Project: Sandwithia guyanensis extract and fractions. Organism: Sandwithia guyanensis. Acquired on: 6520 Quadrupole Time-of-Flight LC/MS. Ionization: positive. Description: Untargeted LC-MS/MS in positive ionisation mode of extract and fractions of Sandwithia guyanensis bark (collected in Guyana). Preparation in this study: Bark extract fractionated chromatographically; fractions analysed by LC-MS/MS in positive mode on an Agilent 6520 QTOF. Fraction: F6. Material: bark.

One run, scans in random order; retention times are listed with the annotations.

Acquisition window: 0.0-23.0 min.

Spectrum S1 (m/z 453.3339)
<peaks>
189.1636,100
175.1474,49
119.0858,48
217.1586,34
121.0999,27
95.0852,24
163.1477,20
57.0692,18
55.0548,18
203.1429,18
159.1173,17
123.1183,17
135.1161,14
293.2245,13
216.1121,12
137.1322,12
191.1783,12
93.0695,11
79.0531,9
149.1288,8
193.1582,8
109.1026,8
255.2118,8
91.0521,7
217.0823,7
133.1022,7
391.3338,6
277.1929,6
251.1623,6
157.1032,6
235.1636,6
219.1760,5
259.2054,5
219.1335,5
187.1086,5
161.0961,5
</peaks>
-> Ion formula C30H45O3+; adduct and structure open. tR 775 s.
Annotated peaks: 55.0548 C4H7+; 57.0692 C4H9+; 93.0695 C7H9+; 95.0852 C7H11+; 119.0858 C9H11+; 133.1022 C10H13+; 135.1161 C10H15+; 137.1322 C10H17+; 159.1173 C12H15+; 161.0961 C11H13O+; 163.1477 C12H19+; 175.1474 C13H19+; 189.1636 C14H21+; 193.1582 C13H21O+; 203.1429 C14H19O+; 217.1586 C15H21O+; 255.2118 C19H27+; 259.2054 C18H27O+

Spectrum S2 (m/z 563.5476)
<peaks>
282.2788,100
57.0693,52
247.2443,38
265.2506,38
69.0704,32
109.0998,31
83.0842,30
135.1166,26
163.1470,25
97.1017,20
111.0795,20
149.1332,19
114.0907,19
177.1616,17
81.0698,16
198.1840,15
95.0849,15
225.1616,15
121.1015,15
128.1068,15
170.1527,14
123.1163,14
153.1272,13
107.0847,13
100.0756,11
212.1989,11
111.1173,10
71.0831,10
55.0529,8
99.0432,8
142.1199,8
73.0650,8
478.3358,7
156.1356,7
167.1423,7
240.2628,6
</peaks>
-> Ion formula C36H71N2O2+; adduct and structure open. Likely class: Fatty Acyls. tR 824 s.
Annotated peaks: 57.0693 C4H9+; 69.0704 C5H9+; 73.0650 C4H9O+; 81.0698 C6H9+; 95.0849 C7H11+; 97.1017 C7H13+; 99.0432 C5H7O2+; 100.0756 C5H10NO+; 107.0847 C8H11+; 111.1173 C8H15+; 114.0907 C6H12NO+; 123.1163 C9H15+; 128.1068 C7H14NO+; 135.1166 C10H15+; 149.1332 C11H17+; 153.1272 C10H17O+; 167.1423 C11H19O+; 282.2788 C18H36NO+

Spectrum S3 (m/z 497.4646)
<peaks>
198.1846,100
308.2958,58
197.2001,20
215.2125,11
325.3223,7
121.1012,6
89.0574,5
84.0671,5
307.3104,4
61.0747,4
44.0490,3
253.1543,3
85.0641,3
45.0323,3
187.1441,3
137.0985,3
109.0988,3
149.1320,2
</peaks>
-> C30H61N2O3+; most likely C30H60N2O3 as [M+H]+. No structure assigned. Likely class: Fatty Acyls. tR 834 s.
Chance of each structure for C30H60N2O3 [M+H]+: N-[2-(decanoylamino)ethyl]-12-hydroxyoctadecanamide, CCCCCCCCCC(=O)NCCNC(=O)CCCCCCCCCCC(O)CCCCCC: 0.48; not listed: 0.52
Annotated peaks: 198.1846 C12H24NO+; 215.2125 C12H27N2O+; 307.3104 C20H39N2+; 308.2958 C20H38NO+; 325.3223 C20H41N2O+

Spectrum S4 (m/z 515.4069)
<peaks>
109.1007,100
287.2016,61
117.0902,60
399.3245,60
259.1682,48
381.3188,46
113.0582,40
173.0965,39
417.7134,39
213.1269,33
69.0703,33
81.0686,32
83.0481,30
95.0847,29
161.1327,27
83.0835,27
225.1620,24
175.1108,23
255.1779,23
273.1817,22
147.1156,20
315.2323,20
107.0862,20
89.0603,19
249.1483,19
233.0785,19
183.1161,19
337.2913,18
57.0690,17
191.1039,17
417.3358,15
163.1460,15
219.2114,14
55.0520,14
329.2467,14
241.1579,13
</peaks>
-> Ion formula C33H55O4+; adduct and structure open. tR 929 s.
Annotated peaks: 57.0690 C4H9+; 69.0703 C5H9+; 95.0847 C7H11+; 107.0862 C8H11+; 109.1007 C8H13+; 117.0902 C6H13O2+; 161.1327 C12H17+; 173.0965 C12H13O+; 175.1108 C12H15O+; 183.1161 C14H15+; 213.1269 C15H17O+; 219.2114 C16H27+; 241.1579 C17H21O+; 249.1483 C15H21O3+; 259.1682 C17H23O2+; 287.2016 C19H27O2+; 315.2323 C21H31O2+; 329.2467 C22H33O2+; 399.3245 C27H43O2+; 417.3358 C27H45O3+ (C6H10O lost)

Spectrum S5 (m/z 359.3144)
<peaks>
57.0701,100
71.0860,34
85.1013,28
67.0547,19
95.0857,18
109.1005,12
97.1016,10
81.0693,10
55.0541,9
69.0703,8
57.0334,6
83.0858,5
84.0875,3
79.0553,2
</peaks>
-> [M+H]+ of MG 18:0, C21H42O4; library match, given at the level the spectrum supports. Compound class: monoacylglycerol. tR 881 s.
Annotated peaks: 55.0541 C4H7+; 57.0334 C3H5O+; 57.0701 C4H9+; 67.0547 C5H7+; 69.0703 C5H9+; 71.0860 C5H11+; 81.0693 C6H9+; 83.0858 C6H11+; 85.1013 C6H13+; 95.0857 C7H11+; 97.1016 C7H13+; 109.1005 C8H13+

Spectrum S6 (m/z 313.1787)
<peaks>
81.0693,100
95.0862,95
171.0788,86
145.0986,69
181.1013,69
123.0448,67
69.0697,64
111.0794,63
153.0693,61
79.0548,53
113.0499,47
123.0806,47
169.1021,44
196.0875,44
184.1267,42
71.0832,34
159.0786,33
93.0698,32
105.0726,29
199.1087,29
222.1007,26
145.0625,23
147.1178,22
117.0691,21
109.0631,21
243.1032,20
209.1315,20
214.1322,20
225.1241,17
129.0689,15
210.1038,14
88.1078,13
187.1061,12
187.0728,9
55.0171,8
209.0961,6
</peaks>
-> Ion formula C20H25O3+; adduct and structure open. tR 850 s.
Annotated peaks: 55.0171 C3H3O+; 69.0697 C5H9+; 79.0548 C6H7+; 81.0693 C6H9+; 93.0698 C7H9+; 95.0862 C7H11+; 117.0691 C9H9+; 123.0448 C7H7O2+; 123.0806 C8H11O+; 147.1178 C11H15+; 153.0693 C12H9+; 169.1021 C13H13+; 181.1013 C14H13+; 196.0875 C14H12O+•; 209.0961 C15H13O+; 210.1038 C15H14O+•

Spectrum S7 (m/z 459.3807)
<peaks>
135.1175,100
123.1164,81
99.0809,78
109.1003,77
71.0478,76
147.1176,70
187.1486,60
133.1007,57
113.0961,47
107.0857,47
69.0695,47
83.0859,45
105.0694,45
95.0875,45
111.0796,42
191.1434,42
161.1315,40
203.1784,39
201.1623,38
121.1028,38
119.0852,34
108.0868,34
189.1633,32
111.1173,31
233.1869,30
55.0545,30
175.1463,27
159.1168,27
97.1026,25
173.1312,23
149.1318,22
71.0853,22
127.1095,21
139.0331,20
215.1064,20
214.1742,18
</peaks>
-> Ion formula C30H51O3+; adduct and structure open. Likely class: Prenol lipids. tR 847 s.
Annotated peaks: 55.0545 C4H7+; 69.0695 C5H9+; 71.0853 C5H11+; 83.0859 C6H11+; 99.0809 C6H11O+; 105.0694 C8H9+; 107.0857 C8H11+; 109.1003 C8H13+; 111.0796 C7H11O+; 111.1173 C8H15+; 113.0961 C7H13O+; 119.0852 C9H11+; 123.1164 C9H15+; 133.1007 C10H13+; 135.1175 C10H15+; 147.1176 C11H15+; 149.1318 C11H17+; 159.1168 C12H15+; 187.1486 C14H19+; 189.1633 C14H21+; 191.1434 C13H19O+; 215.1064 C14H15O2+

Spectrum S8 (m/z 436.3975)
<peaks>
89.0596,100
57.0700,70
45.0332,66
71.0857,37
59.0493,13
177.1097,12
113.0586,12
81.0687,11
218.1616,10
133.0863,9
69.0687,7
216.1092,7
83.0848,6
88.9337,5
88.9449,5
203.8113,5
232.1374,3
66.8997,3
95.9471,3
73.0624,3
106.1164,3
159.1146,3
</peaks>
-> C24H54NO5+; most likely C24H50O5 as [M+NH4]+. No structure assigned. Likely class: Organooxygen compounds. tR 900 s.
Chance of each structure for C24H50O5 [M+NH4]+: 2-[2-[2-(2-hexadecoxyethoxy)ethoxy]ethoxy]ethanol, CCCCCCCCCCCCCCCCOCCOCCOCCOCCO: 0.50; not listed: 0.50
Annotated peaks: 45.0332 C2H5O+; 57.0700 C4H9+; 59.0493 C3H7O+; 71.0857 C5H11+; 83.0848 C6H11+

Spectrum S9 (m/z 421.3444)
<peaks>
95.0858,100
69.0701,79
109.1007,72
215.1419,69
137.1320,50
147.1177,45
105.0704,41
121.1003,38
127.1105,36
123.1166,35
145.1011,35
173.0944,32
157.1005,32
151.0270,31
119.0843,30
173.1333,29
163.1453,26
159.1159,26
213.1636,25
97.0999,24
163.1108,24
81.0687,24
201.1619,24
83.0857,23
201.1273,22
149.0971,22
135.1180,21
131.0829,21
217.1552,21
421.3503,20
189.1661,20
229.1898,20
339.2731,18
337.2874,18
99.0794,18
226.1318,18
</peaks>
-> Ion formula C30H45O+; adduct and structure open. tR 962 s.
Annotated peaks: 69.0701 C5H9+; 83.0857 C6H11+; 95.0858 C7H11+; 105.0704 C8H9+; 109.1007 C8H13+; 123.1166 C9H15+; 137.1320 C10H17+; 145.1011 C11H13+; 147.1177 C11H15+; 149.0971 C10H13O+; 157.1005 C12H13+; 173.1333 C13H17+; 201.1273 C14H17O+; 213.1636 C16H21+; 421.3503 C30H45O+ (precursor)

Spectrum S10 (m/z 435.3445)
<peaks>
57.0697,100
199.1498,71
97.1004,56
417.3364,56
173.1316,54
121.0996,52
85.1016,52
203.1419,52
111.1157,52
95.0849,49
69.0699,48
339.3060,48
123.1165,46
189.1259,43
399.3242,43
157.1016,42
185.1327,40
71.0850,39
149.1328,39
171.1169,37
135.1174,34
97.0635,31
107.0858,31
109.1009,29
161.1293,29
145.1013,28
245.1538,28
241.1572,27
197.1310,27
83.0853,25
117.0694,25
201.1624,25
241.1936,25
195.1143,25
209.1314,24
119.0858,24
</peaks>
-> Ion formula C27H47O4+; adduct and structure open. tR 844 s.
Annotated peaks: 57.0697 C4H9+; 69.0699 C5H9+; 71.0850 C5H11+; 83.0853 C6H11+; 85.1016 C6H13+; 95.0849 C7H11+; 97.1004 C7H13+; 107.0858 C8H11+; 109.1009 C8H13+; 117.0694 C9H9+; 119.0858 C9H11+; 123.1165 C9H15+; 135.1174 C10H15+; 145.1013 C11H13+; 149.1328 C11H17+; 157.1016 C12H13+; 171.1169 C13H15+; 173.1316 C13H17+; 185.1327 C14H17+; 339.3060 C25H39+ (C2H8O4 lost); 399.3242 C27H43O2+ (2 H2O lost); 417.3364 C27H45O3+ (H2O lost)

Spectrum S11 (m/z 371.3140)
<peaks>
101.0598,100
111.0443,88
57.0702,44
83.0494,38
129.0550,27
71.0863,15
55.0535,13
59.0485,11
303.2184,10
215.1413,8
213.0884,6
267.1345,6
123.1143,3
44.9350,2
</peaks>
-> C22H43O4+; most likely C22H42O4 as [M+H]+. No structure assigned. Likely class: Fatty Acyls. tR 927 s.
Chance of each structure for C22H42O4 [M+H]+: Di(2-ethylhexyl) adipate, CCCCC(CC)COC(=O)CCCCC(=O)OCC(CC)CCCC: 0.30; Dioctyl adipate, CCCCCCCCOC(=O)CCCCC(=O)OCCCCCCCC: 0.30; bis(6-methylheptyl) hexanedioate, CC(C)CCCCCOC(=O)CCCCC(=O)OCCCCCC(C)C: 0.03; not listed: 0.37
Annotated peaks: 55.0535 C4H7+; 57.0702 C4H9+; 59.0485 C3H7O+; 71.0863 C5H11+; 83.0494 C5H7O+; 101.0598 C5H9O2+; 111.0443 C6H7O2+; 129.0550 C6H9O3+

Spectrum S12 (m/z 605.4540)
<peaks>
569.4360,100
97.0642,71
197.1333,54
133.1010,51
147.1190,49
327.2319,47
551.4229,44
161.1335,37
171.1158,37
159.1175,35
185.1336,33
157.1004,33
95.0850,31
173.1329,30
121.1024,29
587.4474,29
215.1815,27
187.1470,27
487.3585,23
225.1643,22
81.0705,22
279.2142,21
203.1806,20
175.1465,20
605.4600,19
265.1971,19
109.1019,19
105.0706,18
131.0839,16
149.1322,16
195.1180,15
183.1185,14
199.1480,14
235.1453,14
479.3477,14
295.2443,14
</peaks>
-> Ion formula C40H61O4+; adduct and structure open. tR 955 s.
Annotated peaks: 81.0705 C6H9+; 95.0850 C7H11+; 97.0642 C6H9O+; 105.0706 C8H9+; 109.1019 C8H13+; 133.1010 C10H13+; 149.1322 C11H17+; 157.1004 C12H13+; 159.1175 C12H15+; 161.1335 C12H17+; 173.1329 C13H17+; 197.1333 C15H17+; 199.1480 C15H19+; 225.1643 C17H21+; 327.2319 C22H31O2+; 487.3585 C34H47O2+; 551.4229 C40H55O+ (3 H2O lost); 569.4360 C40H57O2+ (2 H2O lost); 587.4474 C40H59O3+ (H2O lost); 605.4600 C40H61O4+ (precursor)

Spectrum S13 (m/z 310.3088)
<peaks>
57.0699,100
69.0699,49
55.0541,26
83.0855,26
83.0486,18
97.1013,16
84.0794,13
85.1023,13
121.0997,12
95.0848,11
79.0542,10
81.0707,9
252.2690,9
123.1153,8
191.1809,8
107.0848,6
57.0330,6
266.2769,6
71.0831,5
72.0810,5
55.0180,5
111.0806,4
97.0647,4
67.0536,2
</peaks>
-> Ion formula C20H40NO+; adduct and structure open. tR 897 s.
Annotated peaks: 55.0180 C3H3O+; 55.0541 C4H7+; 57.0330 C3H5O+; 57.0699 C4H9+; 69.0699 C5H9+; 72.0810 C4H10N+; 79.0542 C6H7+; 81.0707 C6H9+; 83.0486 C5H7O+; 83.0855 C6H11+; 95.0848 C7H11+; 97.1013 C7H13+; 107.0848 C8H11+; 252.2690 C17H34N+ (C3H6O lost)

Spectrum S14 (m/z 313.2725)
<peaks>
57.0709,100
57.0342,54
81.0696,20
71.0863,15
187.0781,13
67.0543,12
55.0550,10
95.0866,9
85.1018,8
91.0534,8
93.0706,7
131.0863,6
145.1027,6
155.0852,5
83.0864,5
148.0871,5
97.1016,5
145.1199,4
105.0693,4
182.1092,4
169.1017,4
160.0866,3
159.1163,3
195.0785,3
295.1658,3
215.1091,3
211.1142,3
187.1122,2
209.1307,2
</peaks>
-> Ion formula C19H37O3+; adduct and structure open. tR 812 s.
Chance of each structure for C19H36O3 [M+H]+: Glycidyl Palmitate, CCCCCCCCCCCCCCCC(=O)OCC1CO1: 0.09; not listed: 0.91
Annotated peaks: 55.0550 C4H7+; 57.0342 C3H5O+; 57.0709 C4H9+; 67.0543 C5H7+; 71.0863 C5H11+; 81.0696 C6H9+; 83.0864 C6H11+; 85.1018 C6H13+; 91.0534 C7H7+; 93.0706 C7H9+; 97.1016 C7H13+; 131.0863 C10H11+

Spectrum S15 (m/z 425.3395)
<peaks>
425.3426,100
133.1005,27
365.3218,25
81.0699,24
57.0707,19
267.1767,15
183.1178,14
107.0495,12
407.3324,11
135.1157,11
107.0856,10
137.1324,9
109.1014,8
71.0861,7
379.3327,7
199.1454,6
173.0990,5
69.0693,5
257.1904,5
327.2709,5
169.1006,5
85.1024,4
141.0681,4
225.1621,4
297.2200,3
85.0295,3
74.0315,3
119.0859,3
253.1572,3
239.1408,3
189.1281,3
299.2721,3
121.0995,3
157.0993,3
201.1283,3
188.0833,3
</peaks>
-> Ion formula C29H45O2+; adduct and structure open. Likely class: Steroids and steroid derivatives. tR 886 s.
Annotated peaks: 57.0707 C4H9+; 69.0693 C5H9+; 71.0861 C5H11+; 81.0699 C6H9+; 107.0495 C7H7O+; 107.0856 C8H11+; 109.1014 C8H13+; 119.0859 C9H11+; 133.1005 C10H13+; 137.1324 C10H17+; 169.1006 C13H13+; 183.1178 C14H15+; 189.1281 C13H17O+; 201.1283 C14H17O+; 257.1904 C18H25O+; 297.2200 C21H29O+; 299.2721 C22H35+; 365.3218 C27H41+ (C2H4O2 lost); 407.3324 C29H43O+ (H2O lost); 425.3426 C29H45O2+ (precursor)

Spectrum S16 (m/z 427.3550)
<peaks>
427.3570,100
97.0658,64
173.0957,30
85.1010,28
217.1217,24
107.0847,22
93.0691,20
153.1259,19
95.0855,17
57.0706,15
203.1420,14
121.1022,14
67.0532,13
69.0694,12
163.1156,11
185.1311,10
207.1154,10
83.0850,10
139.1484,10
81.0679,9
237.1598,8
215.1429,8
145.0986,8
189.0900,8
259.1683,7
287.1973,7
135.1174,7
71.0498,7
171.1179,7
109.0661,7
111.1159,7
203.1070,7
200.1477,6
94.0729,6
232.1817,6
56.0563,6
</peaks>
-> Ion formula C29H47O2+; adduct and structure open. Likely class: Steroids and steroid derivatives. tR 948 s.
Chance of each structure for C29H46O2 [M+H]+: CC(C)CC(=O)CCC(C)C1CCC2C3C(C)CC4=CC(=O)CCC4(C)C3CCC12C: 0.13; CC1CC2=CC(=O)CCC2(C)C2CCC3(C)C(C(C)CCC4(C)OC4(C)C)CCC3C12: 0.06; Stigmast-4-ene-3,6-dione, CCC(CCC(C)C1CCC2C3CC(=O)C4=CC(=O)CCC4(C)C3CCC12C)C(C)C: 0.05; CCC(CCC(C)C1CCC2(C)C1CCC1C2CC(=O)C2=CC(=O)CCC21C)C(C)C: 0.03; not listed: 0.73
Annotated peaks: 57.0706 C4H9+; 69.0694 C5H9+; 71.0498 C4H7O+; 83.0850 C6H11+; 85.1010 C6H13+; 93.0691 C7H9+; 95.0855 C7H11+; 97.0658 C6H9O+; 107.0847 C8H11+; 135.1174 C10H15+; 139.1484 C10H19+; 171.1179 C13H15+; 173.0957 C12H13O+; 203.1070 C13H15O2+; 215.1429 C15H19O+; 217.1217 C14H17O2+; 259.1683 C17H23O2+; 427.3570 C29H47O2+ (precursor)

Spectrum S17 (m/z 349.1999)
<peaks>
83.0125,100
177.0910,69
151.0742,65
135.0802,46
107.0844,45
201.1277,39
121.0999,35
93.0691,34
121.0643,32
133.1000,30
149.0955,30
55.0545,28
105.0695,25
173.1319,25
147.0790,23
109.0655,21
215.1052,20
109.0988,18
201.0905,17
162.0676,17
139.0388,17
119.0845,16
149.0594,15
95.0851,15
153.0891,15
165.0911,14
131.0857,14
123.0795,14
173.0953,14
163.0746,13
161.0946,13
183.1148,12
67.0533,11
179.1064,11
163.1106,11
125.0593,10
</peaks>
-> C20H29O5+; most likely C20H28O5 as [M+H]+. No structure assigned. tR 903 s.
Annotated peaks: 55.0545 C4H7+; 67.0533 C5H7+; 83.0125 C4H3O2+; 93.0691 C7H9+; 95.0851 C7H11+; 105.0695 C8H9+; 109.0655 C7H9O+; 121.0643 C8H9O+; 125.0593 C7H9O2+; 131.0857 C10H11+; 135.0802 C9H11O+; 139.0388 C7H7O3+; 149.0594 C9H9O2+; 149.0955 C10H13O+; 162.0676 C10H10O2+•; 163.0746 C10H11O2+; 165.0911 C10H13O2+; 173.0953 C12H13O+; 173.1319 C13H17+; 177.0910 C11H13O2+; 179.1064 C11H15O2+; 201.0905 C13H13O2+; 201.1277 C14H17O+
